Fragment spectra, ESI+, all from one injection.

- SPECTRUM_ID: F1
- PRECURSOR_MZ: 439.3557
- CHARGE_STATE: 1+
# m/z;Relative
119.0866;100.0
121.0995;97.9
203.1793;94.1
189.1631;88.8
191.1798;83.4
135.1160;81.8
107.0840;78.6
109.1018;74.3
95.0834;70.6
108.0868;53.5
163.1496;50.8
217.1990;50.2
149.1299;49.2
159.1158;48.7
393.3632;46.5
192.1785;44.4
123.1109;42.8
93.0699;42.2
The ion is C30H47O2+. Class: Prenol lipids. RT = 7.0 min.
Fragment ions: 203.1793 = C15H23+; 191.1798 = C14H23+; 189.1631 = C14H21+; 159.1158 = C12H15+; 135.1160 = C10H15+; 121.0995 = C9H13+; 119.0866 = C9H11+; 109.1018 = C8H13+; 107.0840 = C8H11+; 95.0834 = C7H11+; 93.0699 = C7H9+

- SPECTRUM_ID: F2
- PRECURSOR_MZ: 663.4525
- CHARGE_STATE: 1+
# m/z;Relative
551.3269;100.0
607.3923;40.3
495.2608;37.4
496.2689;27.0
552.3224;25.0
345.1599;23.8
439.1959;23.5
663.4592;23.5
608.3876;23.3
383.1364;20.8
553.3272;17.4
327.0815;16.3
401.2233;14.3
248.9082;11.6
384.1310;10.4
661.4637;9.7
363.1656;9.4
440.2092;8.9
The ion is C42H64O4P+. RT = 7.7 min.
Fragment ions: 663.4592 = C42H64O4P+ precursor; 607.3923 = C38H56O4P+ (C4H8 lost); 551.3269 = C34H48O4P+; 495.2608 = C30H40O4P+; 401.2233 = C24H34O3P+; 383.1364 = C22H24O4P+
Structure candidates for C42H63O4P [M+H]+, most likely first: Tris(2,4-di-tert-butylphenyl)phosphate, CC(C)(C)c1ccc(OP(=O)(Oc2ccc(C(C)(C)C)cc2C(C)(C)C)Oc2ccc(C(C)(C)C)cc2C(C)(C)C)c(C(C)(C)C)c1, p=43%; other, p=57%

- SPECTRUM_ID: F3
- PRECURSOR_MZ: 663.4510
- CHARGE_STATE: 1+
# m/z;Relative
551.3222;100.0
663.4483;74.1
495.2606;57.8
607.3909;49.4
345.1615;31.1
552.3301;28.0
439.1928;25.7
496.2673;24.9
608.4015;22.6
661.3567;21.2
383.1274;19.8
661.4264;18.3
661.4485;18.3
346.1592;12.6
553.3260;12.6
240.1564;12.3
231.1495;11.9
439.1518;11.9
The ion is C42H64O4P+. RT = 8.0 min.
Fragment ions: 663.4483 = C42H64O4P+ precursor; 607.3909 = C38H56O4P+ (C4H8 lost); 551.3222 = C34H48O4P+; 495.2606 = C30H40O4P+
Structure candidates for C42H63O4P [M+H]+, most likely first: Tris(2,4-di-tert-butylphenyl)phosphate, CC(C)(C)c1ccc(OP(=O)(Oc2ccc(C(C)(C)C)cc2C(C)(C)C)Oc2ccc(C(C)(C)C)cc2C(C)(C)C)c(C(C)(C)C)c1, p=19%; tris(2,6-ditert-butylphenyl) phosphate, CC(C)(C)c1cccc(C(C)(C)C)c1OP(=O)(Oc1c(C(C)(C)C)cccc1C(C)(C)C)Oc1c(C(C)(C)C)cccc1C(C)(C)C, p=8%; other, p=73%

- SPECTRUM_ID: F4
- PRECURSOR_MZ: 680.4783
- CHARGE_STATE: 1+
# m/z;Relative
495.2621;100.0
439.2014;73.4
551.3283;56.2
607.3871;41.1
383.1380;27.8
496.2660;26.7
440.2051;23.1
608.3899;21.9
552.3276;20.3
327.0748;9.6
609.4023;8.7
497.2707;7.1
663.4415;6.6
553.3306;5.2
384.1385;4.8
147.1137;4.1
The ion is C42H67NO4P+. Class: Organic phosphoric acids and derivatives. RT = 8.3 min.
Fragment ions: 609.4023 = C38H58O4P+ (C4H9N lost); 608.3899 = C37H55NO4P+ (C5H12 lost); 607.3871 = C38H56O4P+ (C4H11N lost); 552.3276 = C33H47NO4P+; 551.3283 = C34H48O4P+; 495.2621 = C30H40O4P+; 439.2014 = C26H32O4P+; 383.1380 = C22H24O4P+; 327.0748 = C18H16O4P+

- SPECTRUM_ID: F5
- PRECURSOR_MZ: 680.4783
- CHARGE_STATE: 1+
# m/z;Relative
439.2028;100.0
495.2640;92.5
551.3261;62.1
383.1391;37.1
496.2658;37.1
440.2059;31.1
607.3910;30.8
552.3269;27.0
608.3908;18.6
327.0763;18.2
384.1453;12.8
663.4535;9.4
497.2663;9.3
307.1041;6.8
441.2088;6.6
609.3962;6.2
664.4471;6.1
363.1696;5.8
The ion is C42H67NO4P+. Class: Organic phosphoric acids and derivatives. RT = 8.4 min.
Fragment ions: 664.4471 = C41H63NO4P+ (CH4 lost); 663.4535 = C42H64O4P+ (NH3 lost); 608.3908 = C37H55NO4P+ (C5H12 lost); 607.3910 = C38H56O4P+ (C4H11N lost); 551.3261 = C34H48O4P+; 495.2640 = C30H40O4P+; 439.2028 = C26H32O4P+; 383.1391 = C22H24O4P+

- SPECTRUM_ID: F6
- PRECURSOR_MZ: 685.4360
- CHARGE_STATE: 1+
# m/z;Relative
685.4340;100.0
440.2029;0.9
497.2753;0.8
The ion is C42H63NaO4P+. This ion alone may not settle the call. RT = 8.5 min

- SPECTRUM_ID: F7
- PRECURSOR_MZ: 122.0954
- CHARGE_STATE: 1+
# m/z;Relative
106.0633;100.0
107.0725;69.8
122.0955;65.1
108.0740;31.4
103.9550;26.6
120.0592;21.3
Likely formula C8H11N ([M+H]+, ion C8H12N+). RT = 8.6 min.
Fragment ions: 122.0955 = C8H12N+ precursor; 106.0633 = C7H8N+ (CH4 lost)
Structure candidates for C8H11N [M+H]+, most likely first: N,N-Dimethylaniline, CN(C)c1ccccc1, p=36%; 2,4,6-Trimethylpyridine, Cc1cc(C)nc(C)c1, p=11%; other, p=53%

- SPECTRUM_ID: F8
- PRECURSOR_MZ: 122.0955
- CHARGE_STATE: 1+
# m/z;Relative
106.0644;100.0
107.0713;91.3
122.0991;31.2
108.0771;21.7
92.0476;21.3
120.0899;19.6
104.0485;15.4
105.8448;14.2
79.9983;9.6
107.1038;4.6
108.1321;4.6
Likely formula C8H11N ([M+H]+, ion C8H12N+). RT = 8.6 min.
Fragment ions: 106.0644 = C7H8N+ (CH4 lost); 92.0476 = C6H6N+ (C2H6 lost)

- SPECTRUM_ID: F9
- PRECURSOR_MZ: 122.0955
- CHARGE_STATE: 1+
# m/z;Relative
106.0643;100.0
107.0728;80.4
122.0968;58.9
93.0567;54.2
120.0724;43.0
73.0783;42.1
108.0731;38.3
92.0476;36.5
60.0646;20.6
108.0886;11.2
Likely formula C8H11N ([M+H]+, ion C8H12N+). RT = 8.9 min.
Fragment ions: 122.0968 = C8H12N+ precursor; 106.0643 = C7H8N+ (CH4 lost); 92.0476 = C6H6N+ (C2H6 lost)
Structure candidates for C8H11N [M+H]+, most likely first: 5-Ethyl-2-methylpyridine, CCc1ccc(C)nc1, p=32%; N,N-Dimethylaniline, CN(C)c1ccccc1, p=4%; 2,4,6-Trimethylpyridine, Cc1cc(C)nc(C)c1, p=4%; other, p=60%

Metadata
MS platform: maXis
Extract: methanol
Run type: standard
Dose: 10 µM
Project: NIH Pharmacologically Active Library
Repository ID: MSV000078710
